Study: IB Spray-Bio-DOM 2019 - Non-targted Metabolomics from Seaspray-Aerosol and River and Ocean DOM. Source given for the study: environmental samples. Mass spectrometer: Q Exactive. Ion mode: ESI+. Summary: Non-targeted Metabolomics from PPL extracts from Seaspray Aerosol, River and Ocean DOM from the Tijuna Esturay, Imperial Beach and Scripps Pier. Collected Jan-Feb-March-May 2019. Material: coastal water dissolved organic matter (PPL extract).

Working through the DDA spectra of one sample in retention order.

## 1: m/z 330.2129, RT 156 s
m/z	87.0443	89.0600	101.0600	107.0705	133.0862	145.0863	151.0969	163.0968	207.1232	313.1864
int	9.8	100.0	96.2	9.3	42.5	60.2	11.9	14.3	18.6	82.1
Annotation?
C13H32NO8+; most likely C13H28O8 as [M+NH4]+. No structure assigned. Likely class: Glycerolipids.
Peak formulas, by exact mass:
87.0443 C4H7O2+
89.0600 C4H9O2+
101.0600 C5H9O2+
107.0705 C4H11O3+
145.0863 C7H13O3+
151.0969 C6H15O4+
163.0968 C7H15O4+
313.1864 C13H29O8+ loss of NH3
Chance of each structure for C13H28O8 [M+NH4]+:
OCCOCCOCCOCC(O)COCCOCCO (in silico) (7%)
OCCOCCOCCOCCOCC(O)COCCO (in silico) (4%)
pentaerythritol ethoxylate (3/4 EO/OH), OCCOCC(COCCO)(COCCO)COCCO (3%)
none of these (86%)

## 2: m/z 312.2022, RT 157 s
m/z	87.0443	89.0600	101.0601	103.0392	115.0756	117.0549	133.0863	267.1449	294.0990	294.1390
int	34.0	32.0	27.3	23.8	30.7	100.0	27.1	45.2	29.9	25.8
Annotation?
Composition C13H30NO7+; not identified further. This ion alone may not settle the call.
Peak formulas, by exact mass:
87.0443 C4H7O2+
89.0600 C4H9O2+
101.0601 C5H9O2+
103.0392 C4H7O3+
115.0756 C6H11O2+
117.0549 C5H9O3+
267.1449 C11H23O7+ loss of C2H7N

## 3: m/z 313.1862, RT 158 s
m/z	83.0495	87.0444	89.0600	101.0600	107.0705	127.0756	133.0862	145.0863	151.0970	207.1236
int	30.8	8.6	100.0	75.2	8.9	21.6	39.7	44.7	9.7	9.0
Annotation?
C13H29O8+; most likely C13H28O8 as [M+H]+. No structure assigned.
Peak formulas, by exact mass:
83.0495 C5H7O+
87.0444 C4H7O2+
89.0600 C4H9O2+
101.0600 C5H9O2+
107.0705 C4H11O3+
127.0756 C7H11O2+
145.0863 C7H13O3+
151.0970 C6H15O4+
207.1236 C9H19O5+

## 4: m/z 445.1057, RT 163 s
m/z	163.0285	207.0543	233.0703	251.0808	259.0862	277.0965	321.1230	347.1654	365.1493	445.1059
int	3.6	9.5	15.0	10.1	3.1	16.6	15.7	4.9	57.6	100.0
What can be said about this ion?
No confident match or formula.

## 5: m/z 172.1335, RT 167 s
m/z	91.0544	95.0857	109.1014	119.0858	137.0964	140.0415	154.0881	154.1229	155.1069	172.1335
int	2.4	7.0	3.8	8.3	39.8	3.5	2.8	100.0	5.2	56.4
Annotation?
gabapentin, C9H17NO2, [M+H]+, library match (level 2). SMILES NCC1(CC(=O)O)CCCCC1. Class: Organic acids and derivatives > Carboxylic acids and derivatives.
Peak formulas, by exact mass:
91.0544 C7H7+ loss of C2H11NO2
95.0857 C7H11+ loss of C2H7NO2
109.1014 C8H13+ loss of CH5NO2
119.0858 C9H11+ loss of 2 H2O + NH3
137.0964 C9H13O+ loss of H2O + NH3
154.1229 C9H16NO+ loss of H2O
155.1069 C9H15O2+ loss of NH3
172.1335 C9H18NO2+ precursor

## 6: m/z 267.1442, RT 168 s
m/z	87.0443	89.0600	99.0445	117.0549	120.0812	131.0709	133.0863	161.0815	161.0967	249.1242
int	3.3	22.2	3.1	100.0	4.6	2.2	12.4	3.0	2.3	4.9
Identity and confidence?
C11H23O7+; most likely C11H22O7 as [M+H]+. No structure assigned. Likely class: Carboxylic acids and derivatives.
Peak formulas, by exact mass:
89.0600 C4H9O2+
117.0549 C5H9O3+
Chance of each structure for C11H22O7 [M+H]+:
COC(=O)COCCOCCOCCOCCO (22%)
none of these (78%)

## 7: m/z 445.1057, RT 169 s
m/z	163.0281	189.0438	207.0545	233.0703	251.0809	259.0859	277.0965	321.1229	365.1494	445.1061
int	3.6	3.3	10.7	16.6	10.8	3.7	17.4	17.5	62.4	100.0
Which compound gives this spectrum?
Unassigned.

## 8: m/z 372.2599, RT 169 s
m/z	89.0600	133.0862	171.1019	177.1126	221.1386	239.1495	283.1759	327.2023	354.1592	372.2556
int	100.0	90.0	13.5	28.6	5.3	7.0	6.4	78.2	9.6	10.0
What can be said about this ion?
C16H38NO8+; most likely C16H34O8 as [M+NH4]+. No structure assigned.
Peak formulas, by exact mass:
89.0600 C4H9O2+
171.1019 C9H15O3+
177.1126 C8H17O4+
239.1495 C10H23O6+
283.1759 C12H27O7+ loss of C4H11NO
327.2023 C14H31O8+ loss of C2H7N
372.2556 C16H38NO8+ precursor
Chance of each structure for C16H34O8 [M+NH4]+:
CCOCCOCCOCCOCCOCCOCCOCCO (20%)
none of these (80%)

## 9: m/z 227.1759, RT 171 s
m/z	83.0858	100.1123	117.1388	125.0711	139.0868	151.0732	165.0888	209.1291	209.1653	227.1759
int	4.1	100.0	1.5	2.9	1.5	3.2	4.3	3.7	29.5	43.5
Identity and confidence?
Composition C12H23N2O2+; not identified further.
Peak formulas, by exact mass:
83.0858 C6H11+
100.1123 C6H14N+
209.1653 C12H21N2O+ loss of H2O
227.1759 C12H23N2O2+ precursor

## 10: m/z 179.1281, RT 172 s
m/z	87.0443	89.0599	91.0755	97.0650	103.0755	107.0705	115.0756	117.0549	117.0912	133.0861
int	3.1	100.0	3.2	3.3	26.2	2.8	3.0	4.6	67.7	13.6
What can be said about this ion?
Composition C8H19O4+; not identified further. Likely class: Organooxygen compounds.
Peak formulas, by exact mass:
89.0599 C4H9O2+ loss of C4H10O2
103.0755 C5H11O2+ loss of C3H8O2
117.0549 C5H9O3+ loss of C3H10O
117.0912 C6H13O2+ loss of C2H6O2

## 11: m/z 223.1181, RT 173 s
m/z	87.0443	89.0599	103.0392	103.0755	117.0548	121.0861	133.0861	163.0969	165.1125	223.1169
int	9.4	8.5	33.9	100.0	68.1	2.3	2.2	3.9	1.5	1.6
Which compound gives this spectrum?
Composition C9H19O6+; not identified further. Likely class: Carboxylic acids and derivatives.
Peak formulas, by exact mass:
87.0443 C4H7O2+
89.0599 C4H9O2+
103.0392 C4H7O3+
103.0755 C5H11O2+
117.0548 C5H9O3+
223.1169 C9H19O6+ precursor

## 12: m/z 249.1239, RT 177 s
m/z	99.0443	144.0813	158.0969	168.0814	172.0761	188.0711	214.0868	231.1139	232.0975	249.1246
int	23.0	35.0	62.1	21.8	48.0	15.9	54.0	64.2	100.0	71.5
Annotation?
C13H17N2O3+; most likely C13H16N2O3 as [M+H]+. No structure assigned.
Peak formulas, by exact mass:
99.0443 C5H7O2+
144.0813 C10H10N+
158.0969 C11H12N+ loss of C2H5NO3
168.0814 C12H10N+ loss of CH7NO3
172.0761 C11H10NO+ loss of C2H7NO2
188.0711 C11H10NO2+ loss of C2H7NO
214.0868 C13H12NO2+ loss of H2O + NH3
231.1139 C13H15N2O2+ loss of H2O
232.0975 C13H14NO3+ loss of NH3
249.1246 C13H17N2O3+ precursor
Chance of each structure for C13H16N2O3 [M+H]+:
2-amino-3-[2-(2-hydroxyethyl)-1H-indol-3-yl]propanoic acid, NC(Cc1c(CCO)[nH]c2ccccc12)C(=O)O (19%)
NC(CC12OCCC1Nc1ccccc12)C(=O)O (3%)
NC(CC12CCOC1Nc1ccccc12)C(=O)O (3%)
none of these (75%)

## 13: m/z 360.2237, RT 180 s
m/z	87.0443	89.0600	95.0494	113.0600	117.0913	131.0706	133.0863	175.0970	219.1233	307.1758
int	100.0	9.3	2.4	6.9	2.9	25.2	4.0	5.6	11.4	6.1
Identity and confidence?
Composition C14H34NO9+; not identified further. This ion alone may not settle the call.
Peak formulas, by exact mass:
87.0443 C4H7O2+
89.0600 C4H9O2+
113.0600 C6H9O2+
131.0706 C6H11O3+
175.0970 C8H15O4+
307.1758 C14H27O7+ loss of 2 H2O + NH3

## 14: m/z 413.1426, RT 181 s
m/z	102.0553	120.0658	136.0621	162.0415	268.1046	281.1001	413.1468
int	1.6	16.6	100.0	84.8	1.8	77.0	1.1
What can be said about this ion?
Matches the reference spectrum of N6-Threonylcarbamoyladenosine. Formula C15H20N6O8, ion [M+H]+, structure N(C(=O)Nc1ncnc2c1ncn2C1OC(CO)C(O)C1O)C(C(=O)O)C(C)O.
Peak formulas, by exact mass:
102.0553 C4H8NO2+
120.0658 C4H10NO3+ (piece *NC(C(=O)O)C(C)O)
136.0621 C5H6N5+ protonated adenine
162.0415 C6H4N5O+
281.1001 C10H13N6O4+ (piece *n1cnc2c(NC(=O)NC(C(=O)O)C(C)O)ncnc21)
413.1468 C15H21N6O8+ precursor

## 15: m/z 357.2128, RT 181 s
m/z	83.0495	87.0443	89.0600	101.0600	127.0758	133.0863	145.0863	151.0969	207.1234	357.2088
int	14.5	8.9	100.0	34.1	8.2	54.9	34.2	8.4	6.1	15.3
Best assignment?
C15H33O9+; most likely C15H32O9 as [M+H]+. No structure assigned. Likely class: Glycerolipids.
Peak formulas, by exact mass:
83.0495 C5H7O+
87.0443 C4H7O2+
89.0600 C4H9O2+
101.0600 C5H9O2+
127.0758 C7H11O2+
145.0863 C7H13O3+
151.0969 C6H15O4+
207.1234 C9H19O5+
357.2088 C15H33O9+ precursor
Chance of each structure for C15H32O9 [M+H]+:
1,3-bis[2-[2-(2-hydroxyethoxy)ethoxy]ethoxy]propan-2-ol, OCCOCCOCCOCC(O)COCCOCCOCCO (10%)
OCCOCCOCCOCCOCC(O)COCCOCCO (in silico) (7%)
none of these (83%)

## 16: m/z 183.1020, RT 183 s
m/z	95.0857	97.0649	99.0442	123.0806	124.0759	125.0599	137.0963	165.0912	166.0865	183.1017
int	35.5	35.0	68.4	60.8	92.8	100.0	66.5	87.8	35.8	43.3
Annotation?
Composition C10H15O3+; not identified further.
Peak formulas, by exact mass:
95.0857 C7H11+ loss of C3H4O3
97.0649 C6H9O+ loss of C4H6O2
99.0442 C5H7O2+ loss of C5H8O
123.0806 C8H11O+ loss of C2H4O2
125.0599 C7H9O2+ loss of C3H6O
137.0963 C9H13O+ loss of CH2O2
165.0912 C10H13O2+ loss of H2O
183.1017 C10H15O3+ precursor

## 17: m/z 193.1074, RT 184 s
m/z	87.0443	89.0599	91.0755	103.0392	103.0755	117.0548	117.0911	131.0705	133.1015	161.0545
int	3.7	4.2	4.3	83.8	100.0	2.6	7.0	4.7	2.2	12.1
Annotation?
C8H17O5+; most likely C8H16O5 as [M+H]+. No structure assigned.
Peak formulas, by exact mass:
89.0599 C4H9O2+
91.0755 C4H11O2+
103.0392 C4H7O3+ loss of C4H10O2
103.0755 C5H11O2+ loss of C3H6O3
117.0911 C6H13O2+ loss of C2H4O3
131.0705 C6H11O3+ loss of C2H6O2

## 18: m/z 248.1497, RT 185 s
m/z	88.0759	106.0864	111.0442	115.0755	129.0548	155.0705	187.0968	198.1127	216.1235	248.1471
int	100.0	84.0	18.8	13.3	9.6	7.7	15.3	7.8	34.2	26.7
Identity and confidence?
C11H22NO5+; most likely C11H21NO5 as [M+H]+. No structure assigned.
Peak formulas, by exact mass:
88.0759 C4H10NO+
106.0864 C4H12NO2+
111.0442 C6H7O2+
115.0755 C6H11O2+
129.0548 C6H9O3+
155.0705 C8H11O3+ loss of C3H11NO2
187.0968 C9H15O4+ loss of C2H7NO
198.1127 C10H16NO3+ loss of CH6O2
216.1235 C10H18NO4+ loss of CH4O
248.1471 C11H22NO5+ precursor
Chance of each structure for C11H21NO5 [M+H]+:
7-[bis(2-hydroxyethyl)amino]-7-oxoheptanoic acid, O=C(O)CCCCCC(=O)N(CCO)CCO (8%)
O=C(O)CCCCCC(=O)OCCNCCO (in silico) (6%)
none of these (86%)

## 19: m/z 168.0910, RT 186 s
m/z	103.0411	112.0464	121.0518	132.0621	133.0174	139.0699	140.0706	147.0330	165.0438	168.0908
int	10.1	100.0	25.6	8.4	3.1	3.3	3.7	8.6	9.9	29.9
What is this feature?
Not annotated.

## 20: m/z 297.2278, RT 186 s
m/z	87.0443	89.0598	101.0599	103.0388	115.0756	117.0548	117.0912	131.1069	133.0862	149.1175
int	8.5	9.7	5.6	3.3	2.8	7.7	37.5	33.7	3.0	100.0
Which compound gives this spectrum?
Composition C14H33O6+; not identified further.
Peak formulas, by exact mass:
87.0443 C4H7O2+
89.0598 C4H9O2+
101.0599 C5H9O2+
117.0548 C5H9O3+
117.0912 C6H13O2+
131.1069 C7H15O2+
149.1175 C7H17O3+
